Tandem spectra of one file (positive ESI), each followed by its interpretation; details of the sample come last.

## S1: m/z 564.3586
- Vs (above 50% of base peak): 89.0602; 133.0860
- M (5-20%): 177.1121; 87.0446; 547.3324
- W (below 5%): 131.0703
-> Level 2: dodecaethylene glycol | C24H50O13 | [M+NH4]+ | OCCOCCOCCOCCOCCOCCOCCOCCOCCOCCOCCOCCO. Class: Organic oxygen compounds / Organooxygen compounds. Retention 260 s.
Peak assignments: 87.0446 C4H7O2+; 89.0602 C4H9O2+ (piece *CCOCCO); 131.0703 C6H11O3+; 133.0860 C6H13O3+ (piece *CCOCCOCCO); 177.1121 C8H17O4+ (piece *CCOCCOCCOCCO); 547.3324 C24H51O13+ (loss of NH3)

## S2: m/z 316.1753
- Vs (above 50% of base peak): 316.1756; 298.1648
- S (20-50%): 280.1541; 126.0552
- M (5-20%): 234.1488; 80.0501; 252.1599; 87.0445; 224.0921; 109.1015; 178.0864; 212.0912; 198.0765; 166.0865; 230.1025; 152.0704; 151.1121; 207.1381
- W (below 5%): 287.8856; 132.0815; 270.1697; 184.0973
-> C15H26NO6+; most likely C15H25NO6 as [M+H]+. No structure assigned. Confidence 0.82. Retention 178 s.
Peak assignments: 80.0501 C5H6N+; 87.0445 C4H7O2+; 109.1015 C8H13+; 126.0552 C6H8NO2+ (loss of C9H18O4); 132.0815 C9H10N+ (loss of C6H16O6); 151.1121 C10H15O+ (loss of C5H11NO5); 152.0704 C8H10NO2+ (loss of C7H16O4); 166.0865 C9H12NO2+ (loss of C6H14O4); 184.0973 C9H14NO3+ (loss of C6H12O3); 198.0765 C9H12NO4+ (loss of C6H14O2); 207.1381 C13H19O2+ (loss of C2H7NO4); 230.1025 C10H16NO5+ (loss of C5H10O); 234.1488 C14H20NO2+ (loss of CH6O4); 252.1599 C14H22NO3+ (loss of CH2O2 + H2O); 280.1541 C15H22NO4+ (loss of 2 H2O); 298.1648 C15H24NO5+ (loss of H2O); 316.1756 C15H26NO6+ precursor

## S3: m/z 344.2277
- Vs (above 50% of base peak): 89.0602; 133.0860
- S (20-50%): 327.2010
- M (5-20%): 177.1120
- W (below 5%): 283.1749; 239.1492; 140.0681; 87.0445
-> Best structure, with high confidence: heptaethylene glycol, OCCOCCOCCOCCOCCOCCOCCO (C14H30O8, [M+NH4]+). Class: Organooxygen compounds. Confidence 0.96. Retention 185 s.
Candidates for C14H30O8 [M+NH4]+, with the chance of each: heptaethylene glycol, OCCOCCOCCOCCOCCOCCOCCO 96%; not listed 4%
Peak assignments: 89.0602 C4H9O2+ (piece *CCOCCO); 133.0860 C6H13O3+ (piece *CCOCCOCCO); 177.1120 C8H17O4+ (piece *CCOCCOCCOCCO); 283.1749 C12H27O7+ (piece *OCCOCCOCCOCCOCCOCCO)

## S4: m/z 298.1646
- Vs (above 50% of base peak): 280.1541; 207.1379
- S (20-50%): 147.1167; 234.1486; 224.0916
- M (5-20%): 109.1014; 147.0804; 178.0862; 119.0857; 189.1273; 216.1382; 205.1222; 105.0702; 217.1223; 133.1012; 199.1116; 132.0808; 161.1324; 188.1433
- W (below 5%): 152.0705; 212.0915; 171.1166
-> C15H24NO5+; most likely C15H23NO5 as [M+H]+. No structure assigned. Confidence 0.95. Retention 154 s.
Peak assignments: 105.0702 C8H9+ (loss of C7H15NO5); 109.1014 C8H13+ (loss of C7H11NO5); 119.0857 C9H11+ (loss of C6H13NO5); 132.0808 C9H10N+ (loss of C6H14O5); 133.1012 C10H13+ (loss of C5H11NO5); 147.0804 C10H11O+ (loss of C5H13NO4); 147.1167 C11H15+ (loss of C4H9NO5); 152.0705 C8H10NO2+ (loss of C7H14O3); 161.1324 C12H17+ (loss of C3H7NO5); 171.1166 C13H15+ (loss of C2H9NO5); 178.0862 C10H12NO2+ (loss of C5H12O3); 188.1433 C13H18N+ (loss of C2H6O5); 189.1273 C13H17O+ (loss of C2H7NO4); 199.1116 C14H15O+ (loss of CH9NO4); 205.1222 C13H17O2+ (loss of C2H7NO3); 207.1379 C13H19O2+ (loss of C2H5NO3); 212.0915 C10H14NO4+ (loss of C5H10O); 216.1382 C14H18NO+ (loss of CH6O4); 217.1223 C14H17O2+ (loss of CH7NO3); 224.0916 C11H14NO4+ (loss of C4H10O); 234.1486 C14H20NO2+ (loss of CH2O2 + H2O); 280.1541 C15H22NO4+ (loss of H2O)

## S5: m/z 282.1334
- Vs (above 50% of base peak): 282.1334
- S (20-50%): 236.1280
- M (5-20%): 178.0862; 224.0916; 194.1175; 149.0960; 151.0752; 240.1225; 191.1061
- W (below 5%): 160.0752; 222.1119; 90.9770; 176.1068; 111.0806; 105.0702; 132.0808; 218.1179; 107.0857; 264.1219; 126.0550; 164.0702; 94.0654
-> C14H20NO5+; most likely C14H19NO5 as [M+H]+. No structure assigned. Class: Carboxylic acids and derivatives. Confidence 0.96. Retention 116 s.
Candidates for C14H19NO5 [M+H]+, with the chance of each: CC(=O)C=CC=C(C)C1CNC(C(=O)O)C1CC(=O)O (in silico) 22%; not listed 78%
Peak assignments: 94.0654 C6H8N+ (loss of C8H12O5); 105.0702 C8H9+ (loss of C6H11NO5); 107.0857 C8H11+ (loss of C6H9NO5); 111.0806 C7H11O+ (loss of C7H9NO4); 126.0550 C6H8NO2+ (loss of C8H12O3); 132.0808 C9H10N+ (loss of C5H10O5); 149.0960 C10H13O+ (loss of C4H7NO4); 151.0752 C9H11O2+ (loss of C5H9NO3); 160.0752 C10H10NO+ (loss of C4H10O4); 164.0702 C9H10NO2+ (loss of C5H10O3); 176.1068 C11H14NO+ (loss of C3H6O4); 178.0862 C10H12NO2+ (loss of C4H8O3); 194.1175 C11H16NO2+ (loss of C3H4O3); 218.1179 C13H16NO2+ (loss of CH2O2 + H2O); 224.0916 C11H14NO4+ (loss of C3H6O); 236.1280 C13H18NO3+ (loss of CH2O2); 282.1334 C14H20NO5+ precursor

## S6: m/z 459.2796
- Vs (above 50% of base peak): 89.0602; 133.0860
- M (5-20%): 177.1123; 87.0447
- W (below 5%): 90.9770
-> Best structure, with high confidence: decaethylene glycol, OCCOCCOCCOCCOCCOCCOCCOCCOCCOCCO (C20H42O11, [M+H]+). Class: Organooxygen compounds. Confidence 0.92. Retention 242 s.
Candidates for C20H42O11 [M+H]+, with the chance of each: decaethylene glycol, OCCOCCOCCOCCOCCOCCOCCOCCOCCOCCO 92%; not listed 8%
Peak assignments: 87.0447 C4H7O2+; 89.0602 C4H9O2+ (piece *CCOCCO); 133.0860 C6H13O3+ (piece *CCOCCOCCO); 177.1123 C8H17O4+ (piece *CCOCCOCCOCCO)

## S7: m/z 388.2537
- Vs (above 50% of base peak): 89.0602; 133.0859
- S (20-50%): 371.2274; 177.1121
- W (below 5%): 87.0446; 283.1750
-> Best structure, with high confidence: Octaethylene glycol, OCCOCCOCCOCCOCCOCCOCCOCCO (C16H34O9, [M+NH4]+). Class: Organooxygen compounds. Confidence 0.92. Retention 209 s.
Candidates for C16H34O9 [M+NH4]+, with the chance of each: Octaethylene glycol, OCCOCCOCCOCCOCCOCCOCCOCCO 92%; not listed 8%
Peak assignments: 89.0602 C4H9O2+ (piece *CCOCCO); 133.0859 C6H13O3+ (piece *CCOCCOCCO); 177.1121 C8H17O4+ (piece *CCOCCOCCOCCO)

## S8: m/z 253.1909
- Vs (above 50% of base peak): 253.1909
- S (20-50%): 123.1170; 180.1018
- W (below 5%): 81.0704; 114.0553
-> C14H25N2O2+; most likely C14H24N2O2 as [M+H]+. No structure assigned. Confidence 0.93. Retention 164 s.
Candidates for C14H24N2O2 [M+H]+, with the chance of each: CC1CC(=O)N(C2CC(C)(C)NC(C)(C)C2)C1=O 34%; 1-(2,2,6,6-tetramethylpiperidin-4-yl)piperidine-2,6-dione, CC1(C)CC(N2C(=O)CCCC2=O)CC(C)(C)N1 15%; not listed 51%
Peak assignments: 81.0704 C6H9+ (loss of C8H16N2O2); 114.0553 C5H8NO2+ (loss of C9H17N); 123.1170 C9H15+ (loss of C5H10N2O2); 180.1018 C10H14NO2+ (loss of C4H11N); 253.1909 C14H25N2O2+ precursor

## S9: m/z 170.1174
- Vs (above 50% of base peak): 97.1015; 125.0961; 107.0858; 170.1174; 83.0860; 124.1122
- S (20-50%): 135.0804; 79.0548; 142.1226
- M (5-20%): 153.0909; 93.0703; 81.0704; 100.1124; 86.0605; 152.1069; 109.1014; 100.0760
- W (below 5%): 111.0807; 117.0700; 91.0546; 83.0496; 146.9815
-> Composition C9H16NO2+; not identified further. Confidence 1.00. Retention 240 s.
Peak assignments: 79.0548 C6H7+ (loss of C3H9NO2); 81.0704 C6H9+ (loss of C3H7NO2); 83.0860 C6H11+ (loss of C3H5NO2); 86.0605 C4H8NO+ (loss of C5H8O); 93.0703 C7H9+ (loss of C2H7NO2); 97.1015 C7H13+ (loss of C2H3NO2); 100.0760 C5H10NO+ (loss of C4H6O); 100.1124 C6H14N+ (loss of C3H2O2); 107.0858 C8H11+ (loss of CH5NO2); 109.1014 C8H13+ (loss of CH3NO2); 111.0807 C7H11O+ (loss of C2H5NO); 117.0700 C9H9+ (loss of 2 H2O + NH3); 124.1122 C8H14N+ (loss of CH2O2); 125.0961 C8H13O+ (loss of CH3NO); 135.0804 C9H11O+ (loss of H2O + NH3); 142.1226 C8H16NO+ (loss of CO); 152.1069 C9H14NO+ (loss of H2O); 153.0909 C9H13O2+ (loss of NH3); 170.1174 C9H16NO2+ precursor

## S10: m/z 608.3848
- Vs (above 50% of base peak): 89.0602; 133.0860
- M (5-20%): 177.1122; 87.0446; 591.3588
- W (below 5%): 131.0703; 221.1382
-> C26H54O14, [M+NH4]+: HO-PEG13-OH or an isomer (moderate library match). C(CO)OCCOCCOCCOCCOCCOCCOCCOCCOCCOCCOCCOCCO. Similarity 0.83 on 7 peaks. Retention 271 s.
Peak assignments: 87.0446 C4H7O2+; 89.0602 C4H9O2+; 133.0860 C6H13O3+; 177.1122 C8H17O4+; 221.1382 C10H21O5+

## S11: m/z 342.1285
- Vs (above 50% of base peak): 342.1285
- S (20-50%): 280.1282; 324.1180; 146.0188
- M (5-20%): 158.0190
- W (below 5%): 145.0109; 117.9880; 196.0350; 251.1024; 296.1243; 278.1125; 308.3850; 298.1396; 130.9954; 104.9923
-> No annotation. Retention 154 s.

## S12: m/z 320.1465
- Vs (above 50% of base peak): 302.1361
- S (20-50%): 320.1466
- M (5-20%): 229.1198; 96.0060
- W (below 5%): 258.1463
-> C15H23NNaO5+; most likely C15H23NO5 as [M+Na]+. No structure assigned. Confidence 0.90. Retention 206 s.
Peak assignments: 96.0060 C2H3NNaO2+; 229.1198 C13H18NaO2+ (loss of C2H5NO3); 258.1463 C14H21NNaO2+ (loss of CH2O3); 302.1361 C15H21NNaO4+ (loss of H2O); 320.1466 C15H23NNaO5+ precursor

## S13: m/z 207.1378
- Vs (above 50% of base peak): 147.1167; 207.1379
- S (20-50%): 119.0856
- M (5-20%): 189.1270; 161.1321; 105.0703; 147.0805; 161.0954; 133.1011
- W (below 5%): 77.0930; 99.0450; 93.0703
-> Composition C13H19O2+; not identified further. Confidence 1.00. Retention 208 s.
Peak assignments: 99.0450 C5H7O2+ (loss of C8H12); 105.0703 C8H9+ (loss of C5H10O2); 119.0856 C9H11+ (loss of C4H8O2); 133.1011 C10H13+ (loss of C3H6O2); 147.0805 C10H11O+ (loss of C3H8O); 147.1167 C11H15+ (loss of C2H4O2); 161.1321 C12H17+ (loss of CH2O2); 189.1270 C13H17O+ (loss of H2O); 207.1379 C13H19O2+ precursor

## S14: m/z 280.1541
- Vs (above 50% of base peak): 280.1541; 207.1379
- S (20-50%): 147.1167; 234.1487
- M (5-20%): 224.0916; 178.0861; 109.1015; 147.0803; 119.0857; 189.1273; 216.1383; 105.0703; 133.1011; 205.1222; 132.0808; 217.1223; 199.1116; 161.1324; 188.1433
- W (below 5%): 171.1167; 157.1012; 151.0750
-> Composition C15H22NO4+; not identified further. Confidence 1.00. Retention 206 s.
Peak assignments: 105.0703 C8H9+ (loss of C7H13NO4); 109.1015 C8H13+ (loss of C7H9NO4); 119.0857 C9H11+ (loss of C6H11NO4); 132.0808 C9H10N+ (loss of C6H12O4); 133.1011 C10H13+ (loss of C5H9NO4); 147.0803 C10H11O+ (loss of C5H11NO3); 147.1167 C11H15+ (loss of C4H7NO4); 151.0750 C9H11O2+ (loss of C6H11NO2); 157.1012 C12H13+ (loss of C3H9NO4); 161.1324 C12H17+ (loss of C3H5NO4); 171.1167 C13H15+ (loss of C2H7NO4); 178.0861 C10H12NO2+ (loss of C5H10O2); 188.1433 C13H18N+ (loss of C2H4O4); 189.1273 C13H17O+ (loss of C2H5NO3); 199.1116 C14H15O+ (loss of CH7NO3); 205.1222 C13H17O2+ (loss of C2H5NO2); 207.1379 C13H19O2+ (loss of C2H3NO2); 216.1383 C14H18NO+ (loss of CH2O2 + H2O); 217.1223 C14H17O2+ (loss of CH5NO2); 224.0916 C11H14NO4+ (loss of C4H8); 234.1487 C14H20NO2+ (loss of CH2O2); 280.1541 C15H22NO4+ precursor

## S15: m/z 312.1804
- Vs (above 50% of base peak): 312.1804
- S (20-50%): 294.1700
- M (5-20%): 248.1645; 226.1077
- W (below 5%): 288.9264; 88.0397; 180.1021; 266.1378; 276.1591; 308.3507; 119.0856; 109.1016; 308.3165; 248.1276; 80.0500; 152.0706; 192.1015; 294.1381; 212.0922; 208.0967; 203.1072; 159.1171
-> C16H26NO5+; most likely C16H25NO5 as [M+H]+. No structure assigned. Confidence 0.94. Retention 224 s.
Peak assignments: 80.0500 C5H6N+; 88.0397 C3H6NO2+; 109.1016 C8H13+; 119.0856 C9H11+ (loss of C7H15NO5); 152.0706 C8H10NO2+ (loss of C8H16O3); 159.1171 C12H15+ (loss of C4H11NO5); 180.1021 C10H14NO2+ (loss of C6H12O3); 192.1015 C11H14NO2+ (loss of C5H12O3); 203.1072 C13H15O2+ (loss of C3H11NO3); 208.0967 C11H14NO3+ (loss of C5H12O2); 212.0922 C10H14NO4+ (loss of C6H12O); 226.1077 C11H16NO4+ (loss of C5H10O); 248.1645 C15H22NO2+ (loss of CH2O2 + H2O); 294.1700 C16H24NO4+ (loss of H2O); 312.1804 C16H26NO5+ precursor

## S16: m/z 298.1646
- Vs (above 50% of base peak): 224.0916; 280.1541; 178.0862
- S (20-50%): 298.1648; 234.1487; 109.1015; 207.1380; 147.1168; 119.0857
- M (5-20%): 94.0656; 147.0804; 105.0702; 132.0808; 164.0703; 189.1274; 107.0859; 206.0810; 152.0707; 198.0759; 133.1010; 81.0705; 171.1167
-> C15H24NO5+; most likely C15H23NO5 as [M+H]+. No structure assigned. Confidence 0.96. Retention 189 s.
Peak assignments: 81.0705 C6H9+; 94.0656 C6H8N+; 105.0702 C8H9+ (loss of C7H15NO5); 107.0859 C8H11+ (loss of C7H13NO5); 109.1015 C8H13+ (loss of C7H11NO5); 119.0857 C9H11+ (loss of C6H13NO5); 132.0808 C9H10N+ (loss of C6H14O5); 133.1010 C10H13+ (loss of C5H11NO5); 147.0804 C10H11O+ (loss of C5H13NO4); 147.1168 C11H15+ (loss of C4H9NO5); 152.0707 C8H10NO2+ (loss of C7H14O3); 164.0703 C9H10NO2+ (loss of C6H14O3); 171.1167 C13H15+ (loss of C2H9NO5); 178.0862 C10H12NO2+ (loss of C5H12O3); 189.1274 C13H17O+ (loss of C2H7NO4); 198.0759 C9H12NO4+ (loss of C6H12O); 207.1380 C13H19O2+ (loss of C2H5NO3); 224.0916 C11H14NO4+ (loss of C4H10O); 234.1487 C14H20NO2+ (loss of CH2O2 + H2O); 280.1541 C15H22NO4+ (loss of H2O); 298.1648 C15H24NO5+ precursor

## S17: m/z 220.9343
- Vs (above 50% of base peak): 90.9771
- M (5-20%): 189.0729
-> Unassigned. Retention 207 s.

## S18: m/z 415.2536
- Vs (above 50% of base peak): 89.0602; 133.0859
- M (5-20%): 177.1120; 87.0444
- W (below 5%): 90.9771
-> C18H38O10, [M+H]+: Nonaethylene glycol or an isomer (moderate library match). OCCOCCOCCOCCOCCOCCOCCOCCOCCO. Class: Organooxygen compounds. Retention 227 s.
Peak assignments: 87.0444 C4H7O2+; 89.0602 C4H9O2+; 133.0859 C6H13O3+; 177.1120 C8H17O4+

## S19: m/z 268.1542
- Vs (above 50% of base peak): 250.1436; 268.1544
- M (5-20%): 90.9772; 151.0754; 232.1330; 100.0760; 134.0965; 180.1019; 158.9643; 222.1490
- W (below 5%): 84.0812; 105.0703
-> C14H22NO4+; most likely C14H21NO4 as [M+H]+. No structure assigned. Confidence 0.91. Retention 163 s.
Peak assignments: 84.0812 C5H10N+ (loss of C9H12O4); 100.0760 C5H10NO+ (loss of C9H12O3); 134.0965 C9H12N+ (loss of C5H10O4); 151.0754 C9H11O2+ (loss of C5H11NO2); 180.1019 C10H14NO2+ (loss of C4H8O2); 222.1490 C13H20NO2+ (loss of CH2O2); 232.1330 C14H18NO2+ (loss of 2 H2O); 250.1436 C14H20NO3+ (loss of H2O); 268.1544 C14H22NO4+ precursor

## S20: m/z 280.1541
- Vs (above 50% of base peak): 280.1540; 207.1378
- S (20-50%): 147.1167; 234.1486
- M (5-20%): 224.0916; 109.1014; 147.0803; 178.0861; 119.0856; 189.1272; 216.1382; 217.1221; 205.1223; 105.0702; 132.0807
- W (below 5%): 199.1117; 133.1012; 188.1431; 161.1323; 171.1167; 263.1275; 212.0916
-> Composition C15H22NO4+; not identified further. Confidence 1.00. Retention 154 s.
Peak assignments: 105.0702 C8H9+ (loss of C7H13NO4); 109.1014 C8H13+ (loss of C7H9NO4); 119.0856 C9H11+ (loss of C6H11NO4); 132.0807 C9H10N+ (loss of C6H12O4); 133.1012 C10H13+ (loss of C5H9NO4); 147.0803 C10H11O+ (loss of C5H11NO3); 147.1167 C11H15+ (loss of C4H7NO4); 161.1323 C12H17+ (loss of C3H5NO4); 171.1167 C13H15+ (loss of C2H7NO4); 178.0861 C10H12NO2+ (loss of C5H10O2); 188.1431 C13H18N+ (loss of C2H4O4); 189.1272 C13H17O+ (loss of C2H5NO3); 199.1117 C14H15O+ (loss of CH7NO3); 205.1223 C13H17O2+ (loss of C2H5NO2); 207.1378 C13H19O2+ (loss of C2H3NO2); 212.0916 C10H14NO4+ (loss of C5H8); 216.1382 C14H18NO+ (loss of CH2O2 + H2O); 217.1221 C14H17O2+ (loss of CH5NO2); 224.0916 C11H14NO4+ (loss of C4H8); 234.1486 C14H20NO2+ (loss of CH2O2); 263.1275 C15H19O4+ (loss of NH3); 280.1540 C15H22NO4+ precursor

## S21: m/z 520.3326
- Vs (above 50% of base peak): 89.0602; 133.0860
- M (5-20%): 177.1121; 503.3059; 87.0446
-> Putatively undecaethylene glycol (C22H46O12, [M+NH4]+): OCCOCCOCCOCCOCCOCCOCCOCCOCCOCCOCCO. (Organooxygen compounds). Retention 250 s.
Peak assignments: 87.0446 C4H7O2+; 89.0602 C4H9O2+ (piece *CCOCCO); 133.0860 C6H13O3+ (piece *CCOCCOCCO); 177.1121 C8H17O4+ (piece *CCOCCOCCOCCO)

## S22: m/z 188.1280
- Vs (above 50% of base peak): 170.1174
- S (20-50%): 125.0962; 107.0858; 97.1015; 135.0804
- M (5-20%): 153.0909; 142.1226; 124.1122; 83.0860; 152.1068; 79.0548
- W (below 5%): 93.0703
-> C9H18NO3+; most likely C9H17NO3 as [M+H]+. No structure assigned. Class: Fatty Acyls. Confidence 0.98. Retention 240 s.
Candidates for C9H17NO3 [M+H]+, with the chance of each: 9-amino-9-oxononanoic acid, NC(=O)CCCCCCCC(=O)O 33%; 8-amino-7-oxononanoic acid, CC(N)C(=O)CCCCCC(=O)O 7%; 8-amino-2-methyl-8-oxooctanoic acid, CC(CCCCCC(N)=O)C(=O)O 5%; not listed 55%
Peak assignments: 79.0548 C6H7+ (loss of C3H11NO3); 83.0860 C6H11+ (loss of C3H7NO3); 93.0703 C7H9+ (loss of C2H9NO3); 97.1015 C7H13+ (loss of C2H5NO3); 107.0858 C8H11+ (loss of CH7NO3); 124.1122 C8H14N+ (loss of CH2O2 + H2O); 125.0962 C8H13O+ (loss of CH5NO2); 135.0804 C9H11O+ (loss of 2 H2O + NH3); 142.1226 C8H16NO+ (loss of CH2O2); 152.1068 C9H14NO+ (loss of 2 H2O); 153.0909 C9H13O2+ (loss of H2O + NH3); 170.1174 C9H16NO2+ (loss of H2O)

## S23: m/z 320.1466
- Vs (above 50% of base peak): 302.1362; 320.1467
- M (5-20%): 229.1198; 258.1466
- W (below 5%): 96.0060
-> C15H23NNaO5+; most likely C15H23NO5 as [M+Na]+. No structure assigned. Confidence 0.90. Retention 154 s.
Peak assignments: 96.0060 C2H3NNaO2+; 229.1198 C13H18NaO2+ (loss of C2H5NO3); 258.1466 C14H21NNaO2+ (loss of CH2O3); 302.1362 C15H21NNaO4+ (loss of H2O); 320.1467 C15H23NNaO5+ precursor

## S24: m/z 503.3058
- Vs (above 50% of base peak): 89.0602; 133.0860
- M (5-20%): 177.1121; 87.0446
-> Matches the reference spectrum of undecaethylene glycol. Formula C22H46O12, ion [M+H]+, structure OCCOCCOCCOCCOCCOCCOCCOCCOCCOCCOCCO. Belongs to Organic oxygen compounds / Organooxygen compounds. Retention 251 s.
Peak assignments: 87.0446 C4H7O2+; 89.0602 C4H9O2+ (piece *CCOCCO); 133.0860 C6H13O3+ (piece *CCOCCOCCO); 177.1121 C8H17O4+ (piece *CCOCCOCCOCCO)

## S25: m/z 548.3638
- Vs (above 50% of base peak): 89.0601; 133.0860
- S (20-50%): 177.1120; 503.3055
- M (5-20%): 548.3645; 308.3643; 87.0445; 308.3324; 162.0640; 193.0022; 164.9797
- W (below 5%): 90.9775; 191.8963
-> C24H54NO12+; most likely C24H50O12 as [M+NH4]+. No structure assigned. Class: Organooxygen compounds. Confidence 0.92. Retention 253 s.
Candidates for C24H50O12 [M+NH4]+, with the chance of each: CCOCCOCCOCCOCCOCCOCCOCCOCCOCCOCCOCCO (in silico) 13%; not listed 87%
Peak assignments: 87.0445 C4H7O2+; 89.0601 C4H9O2+; 133.0860 C6H13O3+; 177.1120 C8H17O4+; 308.3324 C21H42N+; 548.3645 C24H54NO12+ precursor

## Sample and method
Mass spectrometer: Q Exactive
This injection: run type: standard; method: Q Exactive, positive mode, top5 DDA
Project: Pseudonitzschia Cell Extracts 191228
